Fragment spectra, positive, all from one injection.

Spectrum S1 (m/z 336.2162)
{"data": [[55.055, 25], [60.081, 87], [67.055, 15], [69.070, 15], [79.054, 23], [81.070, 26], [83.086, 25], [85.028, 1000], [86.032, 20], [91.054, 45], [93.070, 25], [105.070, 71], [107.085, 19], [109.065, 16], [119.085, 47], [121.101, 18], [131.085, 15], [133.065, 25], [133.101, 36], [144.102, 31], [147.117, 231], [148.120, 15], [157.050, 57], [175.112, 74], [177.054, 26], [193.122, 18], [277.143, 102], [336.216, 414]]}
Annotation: The ion is C19H30NO4+. (p = 1.00). Observed at 4.0 min.
Assigned peaks: 60.081 C3H10N+; 85.028 C4H5O2+; 91.054 C7H7+; 105.070 C8H9+; 119.085 C9H11+; 147.117 C11H15+; 157.050 C7H9O4+; 175.112 C12H15O+; 277.143 C16H21O4+; 336.216 C19H30NO4+ precursor

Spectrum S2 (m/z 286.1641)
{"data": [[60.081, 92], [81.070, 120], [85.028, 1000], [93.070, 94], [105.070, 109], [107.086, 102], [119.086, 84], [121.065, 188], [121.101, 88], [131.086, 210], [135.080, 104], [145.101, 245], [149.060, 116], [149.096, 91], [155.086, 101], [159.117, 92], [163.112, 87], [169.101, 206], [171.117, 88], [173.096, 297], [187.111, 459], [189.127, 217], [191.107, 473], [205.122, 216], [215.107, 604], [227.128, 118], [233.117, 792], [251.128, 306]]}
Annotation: CAR 7:2;O, C14H23NO5, [M+H]+; acylcarnitine by its class-specific fragments. Observed at 4.0 min.
Assigned peaks: 60.081 C3H10N+; 81.070 C6H9+; 85.028 C4H5O2+; 93.070 C7H9+; 105.070 C8H9+; 107.086 C8H11+; 119.086 C9H11+; 121.065 C8H9O+; 121.101 C9H13+; 131.086 C10H11+; 135.080 C9H11O+; 145.101 C11H13+; 149.060 C9H9O2+; 149.096 C10H13O+; 155.086 C12H11+; 159.117 C12H15+; 163.112 C11H15O+; 169.101 C13H13+; 171.117 C13H15+; 173.096 C12H13O+; 187.111 C13H15O+; 189.127 C13H17O+; 191.107 C12H15O2+; 205.122 C13H17O2+; 215.107 C14H15O2+; 227.128 C12H19O4+; 233.117 C14H17O3+; 251.128 C14H19O4+

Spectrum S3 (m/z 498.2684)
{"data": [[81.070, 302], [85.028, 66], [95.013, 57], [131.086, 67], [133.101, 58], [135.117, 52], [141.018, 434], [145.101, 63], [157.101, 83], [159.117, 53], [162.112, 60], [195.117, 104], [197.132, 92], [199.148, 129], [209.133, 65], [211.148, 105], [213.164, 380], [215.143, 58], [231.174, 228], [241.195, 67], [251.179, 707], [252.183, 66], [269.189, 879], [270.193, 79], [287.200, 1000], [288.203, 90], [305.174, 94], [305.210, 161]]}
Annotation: C25H40NO9+; most likely C25H36O9 as [M+NH4]+. No structure assigned. (p = 0.93). Observed at 4.0 min.
Assigned peaks: 81.070 C6H9+; 85.028 C4H5O2+; 95.013 C5H3O2+; 131.086 C10H11+; 133.101 C10H13+; 135.117 C10H15+; 141.018 C6H5O4+; 145.101 C11H13+; 157.101 C12H13+; 159.117 C12H15+; 162.112 C7H16NO3+; 195.117 C15H15+; 197.132 C15H17+; 199.148 C15H19+; 209.133 C16H17+; 211.148 C16H19+; 213.164 C16H21+; 215.143 C15H19O+; 231.174 C16H23O+; 241.195 C18H25+; 251.179 C19H23+; 269.189 C19H25O+; 287.200 C19H27O2+; 305.174 C18H25O4+; 305.210 C19H29O3+
Possible structures for C25H36O9 [M+NH4]+ (probability): 11-Oxo-androsterone glucuronide, CC12CC(=O)C3C(CCC4CC(OC5OC(C(=O)O)C(O)C(O)C5O)CCC43C)C1CCC2=O: 10%; none of these: 90%

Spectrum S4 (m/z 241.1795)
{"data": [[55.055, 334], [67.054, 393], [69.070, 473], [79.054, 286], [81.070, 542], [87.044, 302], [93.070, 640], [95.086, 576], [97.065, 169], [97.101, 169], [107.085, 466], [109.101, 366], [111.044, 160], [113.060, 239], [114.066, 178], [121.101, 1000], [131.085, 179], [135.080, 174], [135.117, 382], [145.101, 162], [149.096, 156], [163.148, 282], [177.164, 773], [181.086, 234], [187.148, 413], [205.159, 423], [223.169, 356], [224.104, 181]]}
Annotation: The ion is C14H25O3+. (p = 0.99). Observed at 4.0 min.
Assigned peaks: 55.055 C4H7+; 67.054 C5H7+; 69.070 C5H9+; 79.054 C6H7+; 81.070 C6H9+; 87.044 C4H7O2+; 93.070 C7H9+; 95.086 C7H11+; 97.065 C6H9O+; 97.101 C7H13+; 107.085 C8H11+; 109.101 C8H13+; 111.044 C6H7O2+; 113.060 C6H9O2+; 121.101 C9H13+; 131.085 C10H11+; 135.117 C10H15+; 145.101 C11H13+; 163.148 C12H19+; 177.164 C13H21+; 187.148 C14H19+; 205.159 C14H21O+; 223.169 C14H23O2+

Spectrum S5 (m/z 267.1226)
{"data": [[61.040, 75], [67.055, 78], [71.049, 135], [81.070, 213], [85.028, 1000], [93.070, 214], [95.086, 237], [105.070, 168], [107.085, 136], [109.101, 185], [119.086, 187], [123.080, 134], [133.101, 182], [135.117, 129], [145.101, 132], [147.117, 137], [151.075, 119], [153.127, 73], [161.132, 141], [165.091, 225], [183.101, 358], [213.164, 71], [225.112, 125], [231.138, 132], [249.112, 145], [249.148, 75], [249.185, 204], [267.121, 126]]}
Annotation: The ion is best explained as C14H19O5+. Observed at 4.0 min.
Assigned peaks: 67.055 C5H7+; 71.049 C4H7O+; 81.070 C6H9+; 85.028 C4H5O2+; 93.070 C7H9+; 95.086 C7H11+; 105.070 C8H9+; 107.085 C8H11+; 109.101 C8H13+; 119.086 C9H11+; 123.080 C8H11O+; 133.101 C10H13+; 135.117 C10H15+; 145.101 C11H13+; 147.117 C11H15+; 151.075 C9H11O2+; 153.127 C10H17O+; 161.132 C12H17+; 165.091 C10H13O2+; 183.101 C10H15O3+; 225.112 C12H17O4+; 249.112 C14H17O4+; 267.121 C14H19O5+ precursor

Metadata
Organism or sample type: Homo sapiens
Acquired on: Q Exactive
Study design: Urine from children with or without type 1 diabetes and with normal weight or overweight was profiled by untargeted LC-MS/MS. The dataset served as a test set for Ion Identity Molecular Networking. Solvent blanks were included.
Sample metadata: clinical group: no diabetes, overweight; material: urine; method: C18 RP-UHPLC, positive mode, Q Exactive
Study: IIN - Seed Urine Data
Keywords: Urine, Diabetes, Human
